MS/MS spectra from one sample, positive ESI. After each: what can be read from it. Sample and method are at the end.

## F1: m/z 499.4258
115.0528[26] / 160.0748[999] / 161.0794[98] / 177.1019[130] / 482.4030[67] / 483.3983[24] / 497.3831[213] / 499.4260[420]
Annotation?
C32H54N2O2, seen as [M+H]+. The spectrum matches N-behenoyl-5-hydroxytryptamide, CCCCCCCCCCCCCCCCCCCCCC(=O)NCCc1c[nH]c2ccc(O)cc12 (MSI level 2). The spectrum does not place double bonds or branches. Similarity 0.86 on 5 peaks. Eluted at 517 s.
Peak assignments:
  115.0528 C9H7+
  160.0748 C10H10NO+
  177.1019 C10H13N2O+
  499.4260 C32H55N2O2+ (precursor)

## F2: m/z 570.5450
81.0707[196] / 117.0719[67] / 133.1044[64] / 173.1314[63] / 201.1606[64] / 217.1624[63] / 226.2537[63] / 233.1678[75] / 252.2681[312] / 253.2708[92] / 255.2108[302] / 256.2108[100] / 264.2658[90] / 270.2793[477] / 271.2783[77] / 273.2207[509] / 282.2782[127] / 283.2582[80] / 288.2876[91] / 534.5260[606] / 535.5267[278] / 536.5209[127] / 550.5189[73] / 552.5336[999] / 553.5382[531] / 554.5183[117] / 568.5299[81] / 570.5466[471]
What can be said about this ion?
Ion C35H72NO4+, likely [M+H]+ of C35H71NO4; structure open. Eluted at 525 s.
Peak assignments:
  81.0707 C6H9+
  173.1314 C13H17+
  226.2537 C15H32N+
  252.2681 C17H34N+
  255.2108 C19H27+
  264.2658 C18H34N+
  270.2793 C17H36NO+
  273.2207 C19H29O+
  282.2782 C18H36NO+
  288.2876 C17H38NO2+
  534.5260 C35H68NO2+
  552.5336 C35H70NO3+
  570.5466 C35H72NO4+ (precursor)

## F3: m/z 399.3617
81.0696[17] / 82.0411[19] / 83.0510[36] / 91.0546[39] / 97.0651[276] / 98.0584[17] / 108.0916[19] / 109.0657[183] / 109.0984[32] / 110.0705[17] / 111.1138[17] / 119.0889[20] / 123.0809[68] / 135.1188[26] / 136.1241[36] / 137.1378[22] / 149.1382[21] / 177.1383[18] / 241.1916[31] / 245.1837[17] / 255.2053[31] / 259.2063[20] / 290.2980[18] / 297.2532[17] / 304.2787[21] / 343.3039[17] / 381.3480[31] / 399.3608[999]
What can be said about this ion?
The ion is C28H47O+. Class: Steroids and steroid derivatives. Eluted at 575 s.
Peak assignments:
  81.0696 C6H9+
  91.0546 C7H7+
  97.0651 C6H9O+
  109.0657 C7H9O+
  123.0809 C8H11O+
  259.2063 C18H27O+
  381.3480 C28H45+
  399.3608 C28H47O+ (precursor)
Candidates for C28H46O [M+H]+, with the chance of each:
  CCC(C)CCCC(C)C1CCC2C3CCC4=CC(=O)CCC4(C)C3CCC12C, p=0.19
  campest-4-en-3-one, CC(C)C(C)CCC(C)C1CCC2C3CCC4=CC(=O)CCC4(C)C3CCC12C, p=0.13
  CC(C)CCCC(C)C1CCC2C3C(C)CC4=CC(=O)CCC4(C)C3CCC12C, p=0.08
  CCC(CCCC(C)C)C1CCC2C3CCC4=CC(=O)CCC4(C)C3CCC12C, p=0.06
  CCC(CCCC1CCC2C3CCC4=CC(=O)CCC4(C)C3CCC12C)C(C)C, p=0.05
  not listed, p=0.49

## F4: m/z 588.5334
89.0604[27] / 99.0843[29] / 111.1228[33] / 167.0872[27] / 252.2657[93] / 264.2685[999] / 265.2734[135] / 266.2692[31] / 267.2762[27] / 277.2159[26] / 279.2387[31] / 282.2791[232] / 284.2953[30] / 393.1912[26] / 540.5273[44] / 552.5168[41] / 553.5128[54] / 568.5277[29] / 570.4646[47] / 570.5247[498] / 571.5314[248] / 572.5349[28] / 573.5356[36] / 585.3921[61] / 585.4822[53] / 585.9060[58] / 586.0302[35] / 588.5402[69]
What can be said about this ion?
Ion C38H70NO3+, likely [M+H]+ of C38H69NO3; structure open. Class: Sphingolipids. Eluted at 576 s.
Peak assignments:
  252.2657 C17H34N+
  264.2685 C18H34N+
  282.2791 C18H36NO+
  552.5168 C38H66NO+
  570.5247 C38H68NO2+
  588.5402 C38H70NO3+ (precursor)

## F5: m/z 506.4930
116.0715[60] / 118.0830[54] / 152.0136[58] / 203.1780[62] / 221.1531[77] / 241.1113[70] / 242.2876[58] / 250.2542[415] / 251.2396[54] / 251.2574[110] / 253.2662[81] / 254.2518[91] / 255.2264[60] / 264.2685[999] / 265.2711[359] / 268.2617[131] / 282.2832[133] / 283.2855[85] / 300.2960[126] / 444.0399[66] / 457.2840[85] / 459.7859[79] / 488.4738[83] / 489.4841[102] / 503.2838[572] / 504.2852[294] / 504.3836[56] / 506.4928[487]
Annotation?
[M+H-H2O]+ of Cer 33:1;O2, C33H65NO3 (rule-based lipid annotation). Eluted at 576 s.
Peak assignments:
  116.0715 C5H10NO2+
  203.1780 C15H23+
  221.1531 C14H21O2+
  250.2542 C17H32N+
  264.2685 C18H34N+
  268.2617 C17H34NO+
  506.4928 C33H64NO2+ (precursor)

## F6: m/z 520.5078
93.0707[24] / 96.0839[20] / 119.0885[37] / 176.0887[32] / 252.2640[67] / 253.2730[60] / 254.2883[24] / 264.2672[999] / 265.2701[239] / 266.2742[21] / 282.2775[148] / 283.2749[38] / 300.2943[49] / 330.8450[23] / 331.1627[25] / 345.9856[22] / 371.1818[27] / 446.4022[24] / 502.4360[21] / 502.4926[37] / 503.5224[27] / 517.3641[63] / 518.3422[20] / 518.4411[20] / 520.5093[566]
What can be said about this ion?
Level 3: Cer 18:1;O2/16:0 | C34H67NO3 | [M+H-H2O]+. Eluted at 593 s.
Peak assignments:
  264.2672 C18H34N+
  282.2775 C18H36NO+
  520.5093 C34H66NO2+ (precursor)

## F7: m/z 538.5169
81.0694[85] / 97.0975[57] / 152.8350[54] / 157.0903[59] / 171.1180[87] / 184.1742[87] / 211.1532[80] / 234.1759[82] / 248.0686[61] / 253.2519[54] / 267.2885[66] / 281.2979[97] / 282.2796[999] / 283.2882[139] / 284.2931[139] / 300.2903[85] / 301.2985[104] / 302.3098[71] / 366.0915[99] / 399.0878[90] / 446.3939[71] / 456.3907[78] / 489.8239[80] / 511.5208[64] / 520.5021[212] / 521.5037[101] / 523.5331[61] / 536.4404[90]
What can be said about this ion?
The ion is C34H68NO3+. Eluted at 616 s.
Peak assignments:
  81.0694 C6H9+
  253.2519 C17H33O+
  282.2796 C18H36NO+
  284.2931 C18H38NO+
  300.2903 C18H38NO2+

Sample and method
Organism: Homo sapiens
Acquired on: maXis impact HD
This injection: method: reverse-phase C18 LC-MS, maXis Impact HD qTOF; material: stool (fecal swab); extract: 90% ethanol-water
Data set: American Gut Phase 1 - Metabolomics
